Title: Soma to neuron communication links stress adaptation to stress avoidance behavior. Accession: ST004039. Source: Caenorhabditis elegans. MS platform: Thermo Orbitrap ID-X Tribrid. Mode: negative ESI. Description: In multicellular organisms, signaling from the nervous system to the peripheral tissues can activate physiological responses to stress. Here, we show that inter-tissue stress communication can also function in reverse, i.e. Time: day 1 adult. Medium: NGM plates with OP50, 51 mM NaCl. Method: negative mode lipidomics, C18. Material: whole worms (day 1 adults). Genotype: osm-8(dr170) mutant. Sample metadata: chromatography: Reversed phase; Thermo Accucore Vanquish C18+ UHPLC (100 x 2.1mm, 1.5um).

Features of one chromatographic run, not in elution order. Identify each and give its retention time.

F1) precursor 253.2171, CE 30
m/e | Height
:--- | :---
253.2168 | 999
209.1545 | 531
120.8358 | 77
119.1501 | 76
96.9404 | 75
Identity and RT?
The ion is C16H29O2-. May be an in-source fragment. Confidence 1.00. tR 8.60 min.
Peak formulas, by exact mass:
- 209.1545 C13H21O2- (C3H8 lost)
- 253.2168 precursor

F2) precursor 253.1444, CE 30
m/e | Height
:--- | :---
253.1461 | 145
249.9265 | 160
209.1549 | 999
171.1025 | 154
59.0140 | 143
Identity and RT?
The ion is C14H21O4-. Confidence 0.99. tR 8.75 min.
Candidates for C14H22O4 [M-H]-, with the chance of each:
- C=C1C(=O)OC(CCCCCCCC)C1C(=O)O 8%
- other 92%
Peak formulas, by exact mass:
- 59.0140 C2H3O2- (C12H18O2 lost)
- 171.1025 C9H15O3- (C5H6O lost)
- 209.1549 C13H21O2- (CO2 lost)
- 253.1461 precursor

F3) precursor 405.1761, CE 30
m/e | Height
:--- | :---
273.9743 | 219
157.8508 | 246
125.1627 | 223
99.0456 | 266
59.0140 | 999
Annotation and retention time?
The ion is C18H29O10-. Confidence 0.97. tR 8.40 min.
Peak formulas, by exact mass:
- 59.0140 C2H3O2-
- 99.0456 C5H7O2-

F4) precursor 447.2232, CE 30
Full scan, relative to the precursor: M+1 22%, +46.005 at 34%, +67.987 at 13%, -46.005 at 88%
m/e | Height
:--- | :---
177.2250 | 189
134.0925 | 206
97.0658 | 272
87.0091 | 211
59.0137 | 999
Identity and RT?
The ion is C21H35O10-. Confidence 0.92. tR 8.50 min.
Peak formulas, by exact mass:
- 59.0137 C2H3O2-
- 87.0091 C3H3O3-
- 97.0658 C6H9O-

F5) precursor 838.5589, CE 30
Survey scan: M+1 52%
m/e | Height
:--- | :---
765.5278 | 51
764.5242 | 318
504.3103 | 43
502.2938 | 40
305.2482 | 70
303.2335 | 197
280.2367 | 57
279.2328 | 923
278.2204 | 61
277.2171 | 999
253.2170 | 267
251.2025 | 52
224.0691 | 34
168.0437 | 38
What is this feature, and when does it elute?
[M+CH3COO]- of PC 18:2_18:3, C44H78NO8P (rule-based lipid annotation). tR 8.31 min.
Peak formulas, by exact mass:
- 251.2025 C16H27O2-
- 253.2170 C16H29O2-
- 277.2171 C18H29O2-
- 279.2328 C18H31O2-
- 303.2335 C20H31O2-
- 305.2482 C20H33O2-
- 504.3103 C25H47NO7P-
- 764.5242 C43H75NO8P- (C3H6O2 lost)

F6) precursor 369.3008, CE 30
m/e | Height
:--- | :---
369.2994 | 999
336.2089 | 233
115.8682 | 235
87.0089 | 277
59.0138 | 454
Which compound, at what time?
The ion is C22H41O4-. Confidence 0.94. tR 8.53 min.
Peak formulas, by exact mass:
- 59.0138 C2H3O2-
- 87.0089 C3H3O3-
- 369.2994 precursor

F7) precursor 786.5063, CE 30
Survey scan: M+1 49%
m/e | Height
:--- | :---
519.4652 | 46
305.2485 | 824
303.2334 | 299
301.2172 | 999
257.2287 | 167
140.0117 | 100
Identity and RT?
[M-H]- of PE 40:8, C45H74NO8P (rule-based lipid annotation). tR 9.03 min.
Peak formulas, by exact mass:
- 140.0117 C2H7NO4P-
- 301.2172 C20H29O2-
- 303.2334 C20H31O2-
- 305.2485 C20H33O2-

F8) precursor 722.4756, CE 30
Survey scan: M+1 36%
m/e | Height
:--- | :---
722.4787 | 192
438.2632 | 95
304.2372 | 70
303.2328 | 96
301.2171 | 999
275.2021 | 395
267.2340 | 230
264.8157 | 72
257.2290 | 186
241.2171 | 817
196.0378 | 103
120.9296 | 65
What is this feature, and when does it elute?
phosphatidylethanolamine; PE 15:0_20:5; C40H70NO8P; [M-H]-. Double-bond positions are not determined. tR 8.67 min.
Peak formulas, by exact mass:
- 196.0378 C5H11NO5P-
- 241.2171 C15H29O2-
- 275.2021 C18H27O2-
- 301.2171 C20H29O2-
- 303.2328 C20H31O2-
- 438.2632 C20H41NO7P-
- 722.4787 precursor

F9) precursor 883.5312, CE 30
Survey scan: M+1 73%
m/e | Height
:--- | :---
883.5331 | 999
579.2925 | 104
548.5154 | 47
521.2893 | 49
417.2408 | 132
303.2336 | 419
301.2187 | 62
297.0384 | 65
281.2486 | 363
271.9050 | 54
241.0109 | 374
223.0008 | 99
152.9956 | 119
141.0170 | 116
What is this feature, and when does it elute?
PI 18:1_20:4, C47H81O13P, [M-H]-; phosphatidylinositol by its class-specific fragments. tR 8.58 min.
Peak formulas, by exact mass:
- 152.9956 C3H6O5P-
- 223.0008 C6H8O7P-
- 241.0109 C6H10O8P-
- 281.2486 C18H33O2-
- 297.0384 C9H14O9P-
- 303.2336 C20H31O2-
- 417.2408 C21H38O6P-
- 521.2893 C25H46O9P-
- 579.2925 C27H48O11P-
- 883.5331 precursor

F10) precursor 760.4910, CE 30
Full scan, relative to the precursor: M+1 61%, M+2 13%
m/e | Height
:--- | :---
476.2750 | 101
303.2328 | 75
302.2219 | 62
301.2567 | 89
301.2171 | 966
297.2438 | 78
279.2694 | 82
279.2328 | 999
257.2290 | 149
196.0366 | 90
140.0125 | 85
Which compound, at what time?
Fragments are those of a phosphatidylethanolamine. Mass fits PE 18:2_20:5, C43H72NO8P, as [M-H]-. tR 8.50 min.
Peak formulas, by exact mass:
- 140.0125 C2H7NO4P-
- 279.2328 C18H31O2-
- 279.2694 C19H35O-
- 297.2438 C18H33O3-
- 301.2171 C20H29O2-
- 303.2328 C20H31O2-

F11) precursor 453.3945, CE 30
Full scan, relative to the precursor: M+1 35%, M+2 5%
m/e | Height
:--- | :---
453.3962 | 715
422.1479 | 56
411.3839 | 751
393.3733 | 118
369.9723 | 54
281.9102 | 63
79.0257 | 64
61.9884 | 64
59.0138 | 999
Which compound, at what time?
The ion is C28H53O4-. Likely class: Fatty Acyls. Confidence 1.00. tR 9.30 min.
Peak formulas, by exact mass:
- 59.0138 C2H3O2-
- 393.3733 C26H49O2- (C2H4O2 lost)
- 411.3839 C26H51O3- (C2H2O lost)
- 453.3962 precursor

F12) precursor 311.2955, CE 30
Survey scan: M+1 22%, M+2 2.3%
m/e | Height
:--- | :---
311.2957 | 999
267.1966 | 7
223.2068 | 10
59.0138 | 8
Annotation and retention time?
Likely formula C20H40O2 ([M-H]-, ion C20H39O2-). Confidence 0.91. tR 8.24 min.
Candidates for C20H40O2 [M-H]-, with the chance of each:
- phytanate, CC(C)CCCC(C)CCCC(C)CCCC(C)CC(=O)O 11%
- Octadecyl acetate, CCCCCCCCCCCCCCCCCCOC(C)=O 6%
- 2,6,10,14-tetramethylhexadecanoic acid, CCC(C)CCCC(C)CCCC(C)CCCC(C)C(=O)O 6%
- other 77%
Peak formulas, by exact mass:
- 59.0138 C2H3O2-
- 223.2068 C15H27O- (C5H12O lost)
- 311.2957 precursor

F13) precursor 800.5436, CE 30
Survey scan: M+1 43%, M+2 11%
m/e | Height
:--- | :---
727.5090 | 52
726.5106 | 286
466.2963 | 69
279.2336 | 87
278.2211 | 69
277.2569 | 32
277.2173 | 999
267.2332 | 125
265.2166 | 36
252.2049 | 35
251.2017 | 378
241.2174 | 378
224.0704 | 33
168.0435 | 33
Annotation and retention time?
PC 15:0_18:3, C41H76NO8P, [M+CH3COO]-; phosphatidylcholine by its class-specific fragments. tR 8.62 min.
Peak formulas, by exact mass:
- 241.2174 C15H29O2-
- 251.2017 C16H27O2-
- 267.2332 C17H31O2-
- 277.2173 C18H29O2-
- 279.2336 C18H31O2-

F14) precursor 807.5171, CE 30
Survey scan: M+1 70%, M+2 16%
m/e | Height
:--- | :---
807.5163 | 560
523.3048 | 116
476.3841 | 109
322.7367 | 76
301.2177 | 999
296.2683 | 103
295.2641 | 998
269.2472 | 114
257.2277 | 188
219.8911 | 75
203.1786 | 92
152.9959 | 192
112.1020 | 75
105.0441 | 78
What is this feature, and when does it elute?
phosphatidylglycerol (or its isomer BMP); PG 19:1_20:5; C45H77O10P; [M-H]-. Double-bond positions are not determined. tR 8.96 min.
Peak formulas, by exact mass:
- 152.9959 C3H6O5P-
- 257.2277 C19H29-
- 295.2641 C19H35O2-
- 301.2177 C20H29O2-
- 523.3048 C25H48O9P-
- 807.5163 precursor

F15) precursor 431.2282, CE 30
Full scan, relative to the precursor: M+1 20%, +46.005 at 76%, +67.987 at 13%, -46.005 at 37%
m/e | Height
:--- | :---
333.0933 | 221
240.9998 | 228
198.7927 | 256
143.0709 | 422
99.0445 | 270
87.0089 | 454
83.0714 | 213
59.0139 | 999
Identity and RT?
The ion is C21H35O9-. Confidence 0.95. tR 8.37 min.
Peak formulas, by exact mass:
- 59.0139 C2H3O2-
- 87.0089 C3H3O3-
- 99.0445 C5H7O2-
- 143.0709 C7H11O3-

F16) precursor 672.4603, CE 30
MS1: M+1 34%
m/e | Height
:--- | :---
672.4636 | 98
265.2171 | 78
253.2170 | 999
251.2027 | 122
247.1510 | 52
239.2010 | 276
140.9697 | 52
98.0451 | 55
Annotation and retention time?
Likely formula C36H68NO8P ([M-H]-, ion C36H67NO8P-). Likely class: Glycerophospholipids. Confidence 0.98. tR 8.63 min.
Peak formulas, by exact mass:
- 239.2010 C15H27O2-
- 253.2170 C16H29O2-
- 265.2171 C17H29O2-
- 672.4636 precursor

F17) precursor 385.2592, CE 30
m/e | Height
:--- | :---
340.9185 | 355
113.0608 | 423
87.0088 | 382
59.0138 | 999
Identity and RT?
The ion is C21H37O6-. Confidence 0.95. tR 8.20 min.
Peak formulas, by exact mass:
- 59.0138 C2H3O2-
- 87.0088 C3H3O3-
- 113.0608 C6H9O2-

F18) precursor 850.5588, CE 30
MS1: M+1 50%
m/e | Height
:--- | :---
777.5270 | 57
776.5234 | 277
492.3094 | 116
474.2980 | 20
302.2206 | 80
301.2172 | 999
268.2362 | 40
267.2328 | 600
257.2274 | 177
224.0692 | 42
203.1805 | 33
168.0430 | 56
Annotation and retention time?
Level 3: PC 17:1_20:5 | C45H78NO8P | [M+CH3COO]-. Chain lengths come from the fragments; sn-positions and double-bond positions are open. tR 8.95 min.
Peak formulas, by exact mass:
- 168.0430 C4H11NO4P-
- 224.0692 C7H15NO5P-
- 257.2274 C19H29-
- 267.2328 C17H31O2-
- 301.2172 C20H29O2-
- 492.3094 C24H47NO7P-
- 776.5234 C44H75NO8P- (C3H6O2 lost)

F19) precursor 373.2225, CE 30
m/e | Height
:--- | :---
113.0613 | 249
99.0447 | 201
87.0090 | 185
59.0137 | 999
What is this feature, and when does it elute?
The ion is C19H33O7-. Confidence 0.96. tR 8.41 min.
Peak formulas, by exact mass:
- 59.0137 C2H3O2-
- 87.0090 C3H3O3-
- 99.0447 C5H7O2-
- 113.0613 C6H9O2-

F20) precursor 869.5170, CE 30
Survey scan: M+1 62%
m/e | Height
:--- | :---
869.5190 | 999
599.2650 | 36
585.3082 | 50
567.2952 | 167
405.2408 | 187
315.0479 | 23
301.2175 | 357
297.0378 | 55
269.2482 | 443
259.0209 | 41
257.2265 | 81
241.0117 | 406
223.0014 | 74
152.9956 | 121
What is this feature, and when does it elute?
PI 17:0_20:5, C46H79O13P, [M-H]-; phosphatidylinositol by its class-specific fragments. tR 8.22 min.
Peak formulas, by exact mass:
- 152.9956 C3H6O5P-
- 223.0014 C6H8O7P-
- 241.0117 C6H10O8P-
- 257.2265 C19H29-
- 269.2482 C17H33O2-
- 297.0378 C9H14O9P-
- 301.2175 C20H29O2-
- 315.0479 C9H16O10P-
- 405.2408 C20H38O6P-
- 567.2952 C26H48O11P-
- 869.5190 precursor

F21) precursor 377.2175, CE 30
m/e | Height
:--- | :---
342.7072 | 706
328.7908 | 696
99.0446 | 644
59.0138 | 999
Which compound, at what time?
The ion is C18H33O8-. Confidence 0.90. tR 9.17 min.
Peak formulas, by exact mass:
- 59.0138 C2H3O2-
- 99.0446 C5H7O2-

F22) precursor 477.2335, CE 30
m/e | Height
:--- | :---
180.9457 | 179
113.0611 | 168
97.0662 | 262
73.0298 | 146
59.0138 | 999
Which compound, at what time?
The ion is C22H37O11-. Confidence 0.91. tR 8.44 min.
Peak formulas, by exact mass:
- 59.0138 C2H3O2-
- 73.0298 C3H5O2-
- 97.0662 C6H9O-
- 113.0611 C6H9O2-

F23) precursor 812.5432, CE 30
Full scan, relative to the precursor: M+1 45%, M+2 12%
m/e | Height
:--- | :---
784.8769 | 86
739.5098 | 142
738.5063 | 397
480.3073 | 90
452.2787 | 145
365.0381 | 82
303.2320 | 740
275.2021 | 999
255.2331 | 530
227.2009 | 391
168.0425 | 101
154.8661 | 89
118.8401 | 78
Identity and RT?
phosphatidylcholine; PC 34:4; C42H76NO8P; [M+CH3COO]-. Only the total of carbons and double bonds is known. tR 8.65 min.
Peak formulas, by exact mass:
- 168.0425 C4H11NO4P-
- 227.2009 C14H27O2-
- 255.2331 C16H31O2-
- 275.2021 C18H27O2-
- 303.2320 C20H31O2-
- 452.2787 C21H43NO7P-
- 738.5063 C41H73NO8P- (C3H6O2 lost)

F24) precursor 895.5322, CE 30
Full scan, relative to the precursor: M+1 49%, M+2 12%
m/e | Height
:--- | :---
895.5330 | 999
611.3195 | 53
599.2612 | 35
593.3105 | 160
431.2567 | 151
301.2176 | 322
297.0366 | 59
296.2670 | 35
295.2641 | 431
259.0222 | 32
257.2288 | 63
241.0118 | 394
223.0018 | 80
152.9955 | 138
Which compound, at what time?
[M-H]- of PI 19:1_20:5, C48H81O13P (rule-based lipid annotation). Double-bond positions are not determined. tR 8.58 min.
Peak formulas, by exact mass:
- 152.9955 C3H6O5P-
- 223.0018 C6H8O7P-
- 241.0118 C6H10O8P-
- 259.0222 C6H12O9P-
- 295.2641 C19H35O2-
- 301.2176 C20H29O2-
- 431.2567 C22H40O6P-
- 593.3105 C28H50O11P-
- 599.2612 C29H44O11P-
- 611.3195 C28H52O12P-
- 895.5330 precursor

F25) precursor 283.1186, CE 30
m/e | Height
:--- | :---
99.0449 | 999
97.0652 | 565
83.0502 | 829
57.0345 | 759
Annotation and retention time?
The ion is C14H19O6-. Confidence 0.98. tR 8.88 min.
Peak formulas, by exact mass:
- 57.0345 C3H5O-
- 83.0502 C5H7O-
- 97.0652 C6H9O- (C8H10O5 lost)
- 99.0449 C5H7O2- (C9H12O4 lost)

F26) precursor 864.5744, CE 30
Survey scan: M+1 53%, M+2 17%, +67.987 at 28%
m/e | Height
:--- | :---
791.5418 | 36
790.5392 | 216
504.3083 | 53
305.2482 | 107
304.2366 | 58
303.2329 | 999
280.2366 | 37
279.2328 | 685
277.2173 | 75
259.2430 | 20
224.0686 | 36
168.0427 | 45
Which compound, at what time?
Head-group and chain ions give phosphatidylcholine: PC 18:2_20:4, C46H80NO8P, [M+CH3COO]-. Double-bond positions are not determined. tR 8.85 min.
Peak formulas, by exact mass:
- 168.0427 C4H11NO4P-
- 277.2173 C18H29O2-
- 279.2328 C18H31O2-
- 303.2329 C20H31O2-
- 305.2482 C20H33O2-
- 504.3083 C25H47NO7P-
- 790.5392 C45H77NO8P- (C3H6O2 lost)

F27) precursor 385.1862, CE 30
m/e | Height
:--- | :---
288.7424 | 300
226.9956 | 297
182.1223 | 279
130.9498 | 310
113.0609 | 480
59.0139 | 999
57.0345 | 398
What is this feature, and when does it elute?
The ion is C19H29O8-. Confidence 0.93. tR 8.66 min.
Peak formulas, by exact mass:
- 57.0345 C3H5O-
- 59.0139 C2H3O2-
- 113.0609 C6H9O2-

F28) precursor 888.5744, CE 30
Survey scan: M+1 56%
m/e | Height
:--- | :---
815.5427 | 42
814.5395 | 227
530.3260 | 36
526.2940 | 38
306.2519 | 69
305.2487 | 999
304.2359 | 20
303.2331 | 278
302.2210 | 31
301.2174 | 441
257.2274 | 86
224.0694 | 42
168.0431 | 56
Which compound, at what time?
Lipid: PC 40:8 (C48H80NO8P, [M+CH3COO]-). Only the total of carbons and double bonds is known. tR 8.47 min.
Peak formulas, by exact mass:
- 168.0431 C4H11NO4P-
- 224.0694 C7H15NO5P-
- 257.2274 C19H29-
- 301.2174 C20H29O2-
- 303.2331 C20H31O2-
- 305.2487 C20H33O2-
- 814.5395 C47H77NO8P- (C3H6O2 lost)

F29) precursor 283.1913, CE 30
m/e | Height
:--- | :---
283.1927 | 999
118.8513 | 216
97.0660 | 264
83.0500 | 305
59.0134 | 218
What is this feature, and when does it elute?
The ion is C16H27O4-. Confidence 0.99. tR 8.84 min.
Peak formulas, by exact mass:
- 59.0134 C2H3O2-
- 83.0500 C5H7O-
- 97.0660 C6H9O- (C10H18O3 lost)
- 283.1927 precursor
